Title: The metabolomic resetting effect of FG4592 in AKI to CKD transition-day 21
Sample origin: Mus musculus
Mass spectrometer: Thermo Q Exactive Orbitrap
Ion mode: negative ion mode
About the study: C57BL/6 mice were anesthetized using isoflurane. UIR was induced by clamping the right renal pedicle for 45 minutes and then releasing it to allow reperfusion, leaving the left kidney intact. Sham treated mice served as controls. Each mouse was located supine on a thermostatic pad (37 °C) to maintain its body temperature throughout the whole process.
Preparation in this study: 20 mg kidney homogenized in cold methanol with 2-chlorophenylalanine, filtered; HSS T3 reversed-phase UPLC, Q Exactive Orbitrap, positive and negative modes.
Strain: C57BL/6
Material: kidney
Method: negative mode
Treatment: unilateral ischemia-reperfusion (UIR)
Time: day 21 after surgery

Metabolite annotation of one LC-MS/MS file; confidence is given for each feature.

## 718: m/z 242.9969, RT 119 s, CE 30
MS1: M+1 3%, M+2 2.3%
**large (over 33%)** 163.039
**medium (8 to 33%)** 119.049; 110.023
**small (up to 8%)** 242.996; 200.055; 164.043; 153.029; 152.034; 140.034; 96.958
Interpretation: Likely formula C9H8O6S ([M-H]-, ion C9H7O6S-).
Peak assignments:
242.996: C9H7O6S- (precursor)
163.039: C9H7O3-
119.049: C8H7O-
96.958: HO4S-

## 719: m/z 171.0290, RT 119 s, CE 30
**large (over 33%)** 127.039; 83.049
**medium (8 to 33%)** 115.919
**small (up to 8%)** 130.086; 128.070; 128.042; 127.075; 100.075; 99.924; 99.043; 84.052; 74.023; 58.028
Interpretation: Ion formula C7H7O5-; adduct and structure open.
Peak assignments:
127.039: C6H7O3-
99.043: C5H7O2-
83.049: C5H7O-

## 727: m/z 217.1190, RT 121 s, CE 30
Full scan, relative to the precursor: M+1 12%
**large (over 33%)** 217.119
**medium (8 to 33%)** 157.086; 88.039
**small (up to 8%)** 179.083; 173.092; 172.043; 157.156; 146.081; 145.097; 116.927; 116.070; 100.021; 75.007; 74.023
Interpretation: Likely formula C9H18N2O4 ([M-H]-, ion C9H17N2O4-).
Peak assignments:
217.119: C9H17N2O4- (precursor)
173.092: C7H13N2O3-
157.086: C8H13O3-
146.081: C6H12NO3-
145.097: C6H13N2O2-
116.070: C5H10NO2-
88.039: C3H6NO2-
75.007: C2H3O3-
74.023: C2H4NO2-

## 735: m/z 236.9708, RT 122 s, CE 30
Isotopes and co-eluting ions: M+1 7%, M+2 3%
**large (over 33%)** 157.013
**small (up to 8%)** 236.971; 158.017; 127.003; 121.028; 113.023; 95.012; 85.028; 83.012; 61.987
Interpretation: Likely formula C6H6O8S ([M-H]-, ion C6H5O8S-).
Peak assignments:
236.971: C6H5O8S- (precursor)
157.013: C6H5O5-
127.003: C5H3O4-
95.012: C5H3O2-
85.028: C4H5O2-

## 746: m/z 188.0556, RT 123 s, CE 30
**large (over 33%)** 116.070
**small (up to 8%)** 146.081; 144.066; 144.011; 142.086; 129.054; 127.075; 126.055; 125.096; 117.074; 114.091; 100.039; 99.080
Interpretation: Ion formula C7H10NO5-; adduct and structure open.
Peak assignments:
116.070: C5H10NO2-

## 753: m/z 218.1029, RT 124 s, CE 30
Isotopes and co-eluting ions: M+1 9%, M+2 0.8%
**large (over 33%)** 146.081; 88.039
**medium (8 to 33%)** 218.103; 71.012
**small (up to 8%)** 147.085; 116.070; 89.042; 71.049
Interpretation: Neutral formula C9H17NO5 ([M-H]-); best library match pantothenic acid, SMILES CC(C)(CO)C(O)C(=O)NCCC(=O)O.
Peak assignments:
218.103: C9H16NO5- (precursor)
146.081: C6H12NO3- (piece *NC(=O)C(O)C(C)(C)CO)
116.070: C5H10NO2-
88.039: C3H6NO2-
71.049: C4H7O- (piece *C(C)(C)CO)
71.012: C3H3O2-

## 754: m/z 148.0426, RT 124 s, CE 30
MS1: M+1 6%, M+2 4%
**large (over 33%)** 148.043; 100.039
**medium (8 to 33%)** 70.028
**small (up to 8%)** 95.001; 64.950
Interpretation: Likely formula C5H11NO2S ([M-H]-, ion C5H10NO2S-).
Peak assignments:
148.043: C5H10NO2S- (precursor)
100.039: C4H6NO2-
70.028: C3H4NO-
Structure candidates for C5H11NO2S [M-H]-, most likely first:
Methionine, CSCCC(N)C(=O)O: 34%
none of these: 66%

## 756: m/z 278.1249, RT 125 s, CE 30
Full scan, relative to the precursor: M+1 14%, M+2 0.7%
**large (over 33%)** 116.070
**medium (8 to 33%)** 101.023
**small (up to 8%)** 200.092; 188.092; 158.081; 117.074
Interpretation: Likely formula C11H21NO7 ([M-H]-, ion C11H20NO7-).
Peak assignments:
116.070: C5H10NO2-
101.023: C4H5O3-

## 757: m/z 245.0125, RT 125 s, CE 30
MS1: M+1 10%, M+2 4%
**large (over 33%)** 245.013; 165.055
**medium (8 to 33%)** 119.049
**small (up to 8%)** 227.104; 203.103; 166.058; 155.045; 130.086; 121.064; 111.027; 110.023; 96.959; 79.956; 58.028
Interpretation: Likely formula C9H10O6S ([M-H]-, ion C9H9O6S-).
Peak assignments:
245.013: C9H9O6S- (precursor)
165.055: C9H9O3-
121.064: C8H9O-
119.049: C8H7O-
Structure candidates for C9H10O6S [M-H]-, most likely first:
2-[4-(sulfooxy)phenyl]propanoic acid, CC(C(=O)O)c1ccc(OS(=O)(=O)O)cc1: 13%
3-[4-(sulfooxy)phenyl]propanoic acid, O=C(O)CCc1ccc(OS(=O)(=O)O)cc1: 12%
3-(3-Hydroxyphenyl)propionic acid sulfate, O=C(O)CCc1cccc(OS(=O)(=O)O)c1: 11%
none of these: 64%

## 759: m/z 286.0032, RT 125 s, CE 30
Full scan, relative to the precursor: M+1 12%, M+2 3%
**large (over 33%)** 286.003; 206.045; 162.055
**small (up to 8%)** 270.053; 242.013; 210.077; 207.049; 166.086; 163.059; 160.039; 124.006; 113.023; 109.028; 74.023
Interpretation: Likely formula C10H9NO7S ([M-H]-, ion C10H8NO7S-).
Peak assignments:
206.045: C10H8NO4-
162.055: C9H8NO2-
160.039: C9H6NO2-

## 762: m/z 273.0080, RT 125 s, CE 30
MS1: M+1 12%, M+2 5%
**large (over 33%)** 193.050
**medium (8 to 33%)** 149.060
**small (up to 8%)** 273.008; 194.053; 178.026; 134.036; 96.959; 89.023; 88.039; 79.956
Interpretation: Likely formula C10H10O7S ([M-H]-, ion C10H9O7S-). Class: Cinnamic acids and derivatives.
Peak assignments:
273.008: C10H9O7S- (precursor)
193.050: C10H9O4-
149.060: C9H9O2-
96.959: HO4S-
Structure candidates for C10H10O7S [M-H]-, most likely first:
ferulic acid 4-sulfate, COc1cc(C=CC(=O)O)ccc1OS(=O)(=O)O: 48%
Isoferulic acid 3-sulfate, COc1ccc(C=CC(=O)O)cc1OS(=O)(=O)O: 9%
none of these: 43%

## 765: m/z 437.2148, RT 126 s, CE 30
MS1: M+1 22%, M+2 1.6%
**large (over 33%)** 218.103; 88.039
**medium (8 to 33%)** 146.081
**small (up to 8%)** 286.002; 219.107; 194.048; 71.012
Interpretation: Ion formula C18H33N2O10-; adduct and structure open. Class: Organooxygen compounds.
Peak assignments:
218.103: C9H16NO5-
146.081: C6H12NO3-
88.039: C3H6NO2-

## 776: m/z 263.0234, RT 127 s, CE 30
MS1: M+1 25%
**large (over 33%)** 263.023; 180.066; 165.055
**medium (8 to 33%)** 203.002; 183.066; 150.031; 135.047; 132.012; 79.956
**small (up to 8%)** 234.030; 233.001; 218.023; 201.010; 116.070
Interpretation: Likely formula C9H12O7S ([M-H]-, ion C9H11O7S-).
Peak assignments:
263.023: C9H11O7S- (precursor)
183.066: C9H11O4-
165.055: C9H9O3-
Structure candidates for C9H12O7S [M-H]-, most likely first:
COc1cc(C(O)CO)ccc1OS(=O)(=O)O: 30%
3-methoxy-4-hydroxyphenylglycol sulfate, COc1cc(C(CO)OS(=O)(=O)O)ccc1O: 17%
none of these: 53%

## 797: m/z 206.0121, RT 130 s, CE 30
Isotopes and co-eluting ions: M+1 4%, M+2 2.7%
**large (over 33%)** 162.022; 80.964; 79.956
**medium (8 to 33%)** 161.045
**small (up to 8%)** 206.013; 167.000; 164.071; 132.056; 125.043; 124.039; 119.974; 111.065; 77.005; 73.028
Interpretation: Likely formula C6H9NO5S ([M-H]-, ion C6H8NO5S-).
Peak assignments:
162.022: C5H8NO3S-
124.039: C6H6NO2-
80.964: HO3S-
73.028: C3H5O2-

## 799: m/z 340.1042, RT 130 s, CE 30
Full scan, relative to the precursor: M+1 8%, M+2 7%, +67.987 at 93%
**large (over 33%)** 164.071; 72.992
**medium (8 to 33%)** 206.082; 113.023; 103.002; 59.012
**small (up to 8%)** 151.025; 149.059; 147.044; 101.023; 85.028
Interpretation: Likely formula C15H19NO8 ([M-H]-, ion C15H18NO8-).
Peak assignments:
206.082: C11H12NO3-
164.071: C9H10NO2-
113.023: C5H5O3-
103.002: C3H3O4-
101.023: C4H5O3-
85.028: C4H5O2-
72.992: C2HO3-
59.012: C2H3O2-
Structure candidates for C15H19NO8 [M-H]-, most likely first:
O=C(O)C(Cc1ccccc1)NCC(=O)C(O)C(O)C(O)C(=O)O: 10%
none of these: 90%

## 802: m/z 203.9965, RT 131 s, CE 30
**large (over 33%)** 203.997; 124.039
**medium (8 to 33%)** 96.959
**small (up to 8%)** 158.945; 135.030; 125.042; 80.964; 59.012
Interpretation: Likely formula C6H7NO5S ([M-H]-, ion C6H6NO5S-).
Peak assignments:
203.997: C6H6NO5S- (precursor)
124.039: C6H6NO2-
96.959: HO4S-
Structure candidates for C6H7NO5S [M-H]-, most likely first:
(3-amino-5-hydroxyphenyl) hydrogen sulfate, Nc1cc(O)cc(OS(=O)(=O)O)c1: 13%
(5-amino-2-hydroxyphenyl) hydrogen sulfate, Nc1ccc(O)c(OS(=O)(=O)O)c1: 10%
(2-amino-3-hydroxyphenyl) hydrogen sulfate, Nc1c(O)cccc1OS(=O)(=O)O: 6%
none of these: 71%

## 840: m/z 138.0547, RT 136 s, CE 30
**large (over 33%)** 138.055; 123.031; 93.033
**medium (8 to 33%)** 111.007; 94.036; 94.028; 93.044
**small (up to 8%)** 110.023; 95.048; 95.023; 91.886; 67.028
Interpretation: Ion formula C7H8NO2-; adduct and structure open.
Peak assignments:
138.055: C7H8NO2- (precursor)
94.028: C5H4NO-
93.033: C6H5O-

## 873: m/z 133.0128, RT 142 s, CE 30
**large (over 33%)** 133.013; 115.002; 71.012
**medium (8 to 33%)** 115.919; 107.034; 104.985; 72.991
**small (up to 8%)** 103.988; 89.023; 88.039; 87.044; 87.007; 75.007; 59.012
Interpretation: C4H6O5, [M-H]-: Malic acid or an isomer (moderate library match). O=C(O)CC(O)C(=O)O.
Peak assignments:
133.013: C4H5O5- (precursor)
115.002: C4H3O4-
89.023: C3H5O3-
87.007: C3H3O3-
72.991: C2HO3-
71.012: C3H3O2-

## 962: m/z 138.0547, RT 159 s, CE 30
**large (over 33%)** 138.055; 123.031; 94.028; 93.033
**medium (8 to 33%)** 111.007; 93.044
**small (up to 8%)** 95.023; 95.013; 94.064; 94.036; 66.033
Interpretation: Ion formula C7H8NO2-; adduct and structure open.
Peak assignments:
138.055: C7H8NO2- (precursor)
94.028: C5H4NO-
93.033: C6H5O-
66.033: C4H4N-

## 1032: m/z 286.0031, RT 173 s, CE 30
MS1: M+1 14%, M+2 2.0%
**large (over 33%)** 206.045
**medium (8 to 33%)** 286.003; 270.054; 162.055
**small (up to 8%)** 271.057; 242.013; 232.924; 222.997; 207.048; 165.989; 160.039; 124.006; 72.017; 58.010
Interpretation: Likely formula C10H9NO7S ([M-H]-, ion C10H8NO7S-).
Peak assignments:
286.003: C10H8NO7S- (precursor)
206.045: C10H8NO4-
162.055: C9H8NO2-
160.039: C9H6NO2-

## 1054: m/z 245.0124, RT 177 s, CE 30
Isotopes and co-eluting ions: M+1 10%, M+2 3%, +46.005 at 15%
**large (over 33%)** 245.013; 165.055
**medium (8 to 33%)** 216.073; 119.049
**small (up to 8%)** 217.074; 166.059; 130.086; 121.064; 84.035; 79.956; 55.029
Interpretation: Likely formula C9H10O6S ([M-H]-, ion C9H9O6S-). Class: Phenylpropanoic acids.
Peak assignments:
245.013: C9H9O6S- (precursor)
165.055: C9H9O3-
119.049: C8H7O-
Structure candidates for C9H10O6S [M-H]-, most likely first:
3-[4-(sulfooxy)phenyl]propanoic acid, O=C(O)CCc1ccc(OS(=O)(=O)O)cc1: 7%
3-(3-Hydroxyphenyl)propionic acid sulfate, O=C(O)CCc1cccc(OS(=O)(=O)O)c1: 4%
none of these: 89%

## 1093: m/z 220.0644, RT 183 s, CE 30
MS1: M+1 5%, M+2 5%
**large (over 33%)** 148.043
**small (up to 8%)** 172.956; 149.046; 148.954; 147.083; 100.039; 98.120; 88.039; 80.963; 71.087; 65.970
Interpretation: Ion formula C8H14NO4S-; adduct and structure open.
Peak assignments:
148.043: C5H10NO2S-
88.039: C3H6NO2-

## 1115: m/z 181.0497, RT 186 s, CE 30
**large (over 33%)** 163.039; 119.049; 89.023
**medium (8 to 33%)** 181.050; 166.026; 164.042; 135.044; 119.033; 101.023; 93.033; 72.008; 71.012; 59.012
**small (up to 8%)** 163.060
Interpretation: Ion formula C9H9O4-; adduct and structure open.
Peak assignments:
181.050: C9H9O4- (precursor)
163.039: C9H7O3-
135.044: C8H7O2-
119.049: C8H7O-
101.023: C4H5O3-
93.033: C6H5O-
89.023: C3H5O3-
71.012: C3H3O2-
59.012: C2H3O2-

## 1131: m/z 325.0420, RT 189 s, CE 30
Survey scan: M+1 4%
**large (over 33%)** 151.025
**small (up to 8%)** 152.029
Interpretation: Ion formula C10H6N8NaO4-; adduct and structure open. Another ion of the same compound would help confirm this.

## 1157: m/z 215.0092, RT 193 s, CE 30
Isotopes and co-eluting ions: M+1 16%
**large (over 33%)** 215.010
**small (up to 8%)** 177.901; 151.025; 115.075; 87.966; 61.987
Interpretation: No annotation.

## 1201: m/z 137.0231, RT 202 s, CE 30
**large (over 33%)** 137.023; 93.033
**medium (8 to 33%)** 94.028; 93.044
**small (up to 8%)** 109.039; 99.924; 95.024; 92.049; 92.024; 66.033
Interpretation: Likely formula C7H6O3 ([M-H]-, ion C7H5O3-).
Peak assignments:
137.023: C7H5O3- (precursor)
93.033: C6H5O-
Structure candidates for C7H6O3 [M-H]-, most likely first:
4-Hydroxybenzoic acid, O=C(O)c1ccc(O)cc1: 24%
Salicylic acid, O=C(O)c1ccccc1O: 15%
3-oxocyclohexa-1,4-diene-1-carboxylic acid, O=C1C=CCC(C(=O)O)=C1: 3%
none of these: 58%

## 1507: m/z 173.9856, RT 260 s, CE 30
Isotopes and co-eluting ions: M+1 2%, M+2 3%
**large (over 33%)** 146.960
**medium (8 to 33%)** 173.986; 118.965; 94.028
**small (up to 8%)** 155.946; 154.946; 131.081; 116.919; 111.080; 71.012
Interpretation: Likely formula C5H5NO4S ([M-H]-, ion C5H4NO4S-).
Peak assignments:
173.986: C5H4NO4S- (precursor)
94.028: C5H4NO-

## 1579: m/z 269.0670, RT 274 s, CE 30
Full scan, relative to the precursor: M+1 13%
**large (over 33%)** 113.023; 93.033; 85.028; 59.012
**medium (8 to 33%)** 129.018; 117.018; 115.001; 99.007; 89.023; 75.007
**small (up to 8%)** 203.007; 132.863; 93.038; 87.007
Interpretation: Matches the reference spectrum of Phenyl glucuronide. Formula C12H14O7, ion [M-H]-, structure O=C(O)C1OC(Oc2ccccc2)C(O)C(O)C1O. Stereochemistry is not determined.
Peak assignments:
129.018: C5H5O4-
117.018: C4H5O4-
115.001: C4H3O4-
113.023: C5H5O3-
99.007: C4H3O3-
93.033: C6H5O-
89.023: C3H5O3-
87.007: C3H3O3-
85.028: C4H5O2-
75.007: C2H3O3-
59.012: C2H3O2-

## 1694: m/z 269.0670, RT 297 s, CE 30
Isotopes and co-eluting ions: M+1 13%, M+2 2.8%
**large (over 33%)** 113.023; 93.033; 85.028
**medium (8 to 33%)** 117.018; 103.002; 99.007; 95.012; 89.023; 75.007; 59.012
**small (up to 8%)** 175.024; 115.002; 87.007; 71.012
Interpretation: [M-H]-, C12H14O7, c1(OC2OC(C(=O)O)C(O)C(O)C2O)ccccc1, Phenyl glucuronide [level 2] Regioisomers cannot be ruled out by MS2.
Peak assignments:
175.024: C6H7O6-
117.018: C4H5O4-
115.002: C4H3O4-
113.023: C5H5O3-
103.002: C3H3O4-
99.007: C4H3O3-
95.012: C5H3O2-
93.033: C6H5O-
89.023: C3H5O3-
87.007: C3H3O3-
85.028: C4H5O2-
75.007: C2H3O3-
71.012: C3H3O2-
59.012: C2H3O2-

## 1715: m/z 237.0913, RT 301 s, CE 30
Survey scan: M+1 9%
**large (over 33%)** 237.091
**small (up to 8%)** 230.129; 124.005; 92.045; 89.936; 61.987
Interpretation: Not annotated.

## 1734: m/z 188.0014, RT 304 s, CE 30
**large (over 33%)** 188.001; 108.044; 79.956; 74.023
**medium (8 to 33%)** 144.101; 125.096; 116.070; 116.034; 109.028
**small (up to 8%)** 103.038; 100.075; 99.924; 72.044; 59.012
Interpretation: Likely formula C6H7NO4S ([M-H]-, ion C6H6NO4S-).
Peak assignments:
188.001: C6H6NO4S- (precursor)
116.034: C4H6NO3-
109.028: C6H5O2-
108.044: C6H6NO-
74.023: C2H4NO2-
72.044: C3H6NO-
59.012: C2H3O2-
Structure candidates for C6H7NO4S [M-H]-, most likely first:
2-Aminophenyl sulfate, Nc1ccccc1OS(=O)(=O)O: 4%
2-aminophenol-4-sulfonic acid, Nc1cc(S(=O)(=O)O)ccc1O: 4%
4-aminophenyl hydrogen sulfate, Nc1ccc(OS(=O)(=O)O)cc1: 3%
none of these: 89%

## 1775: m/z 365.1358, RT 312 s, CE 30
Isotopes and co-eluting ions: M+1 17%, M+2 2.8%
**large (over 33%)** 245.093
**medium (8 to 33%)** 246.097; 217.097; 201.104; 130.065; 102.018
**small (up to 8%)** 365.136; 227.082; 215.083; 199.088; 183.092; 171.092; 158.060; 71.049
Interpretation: Likely formula C17H22N2O7 ([M-H]-, ion C17H21N2O7-).
Peak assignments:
365.136: C17H21N2O7- (precursor)
245.093: C13H13N2O3-
227.082: C13H11N2O2-
217.097: C12H13N2O2-
201.104: C12H13N2O-
183.092: C12H11N2-
158.060: C10H8NO-
130.065: C9H8N-
102.018: C3H4NO3-
Structure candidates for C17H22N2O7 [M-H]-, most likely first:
Tryptophan 2-C-mannoside, NC(Cc1c(C2OC(CO)C(O)C(O)C2O)[nH]c2ccccc12)C(=O)O: 25%
O=CC(NC(Cc1c[nH]c2ccccc12)C(=O)O)C(O)C(O)C(O)CO (in silico): 6%
O=C(NCCc1c[nH]c2ccccc12)C(=O)C(O)C(O)C(O)C(O)CO (in silico): 4%
none of these: 65%

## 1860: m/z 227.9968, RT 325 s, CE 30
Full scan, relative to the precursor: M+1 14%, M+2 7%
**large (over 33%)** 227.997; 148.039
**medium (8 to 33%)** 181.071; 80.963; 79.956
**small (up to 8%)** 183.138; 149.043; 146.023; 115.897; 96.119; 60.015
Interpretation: Likely formula C8H7NO5S ([M-H]-, ion C8H6NO5S-).
Peak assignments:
227.997: C8H6NO5S- (precursor)
148.039: C8H6NO2-
80.963: HO3S-
Structure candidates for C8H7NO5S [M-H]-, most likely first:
(5-hydroxy-1H-indol-6-yl) hydrogen sulfate, O=S(=O)(O)Oc1cc2[nH]ccc2cc1O: 7%
5,6-dihydroxyindole-1-sulfonic acid, O=S(=O)(O)n1ccc2cc(O)c(O)cc21: 4%
N#CCc1ccc(O)c(OS(=O)(=O)O)c1 (in silico): 3%
none of these: 86%
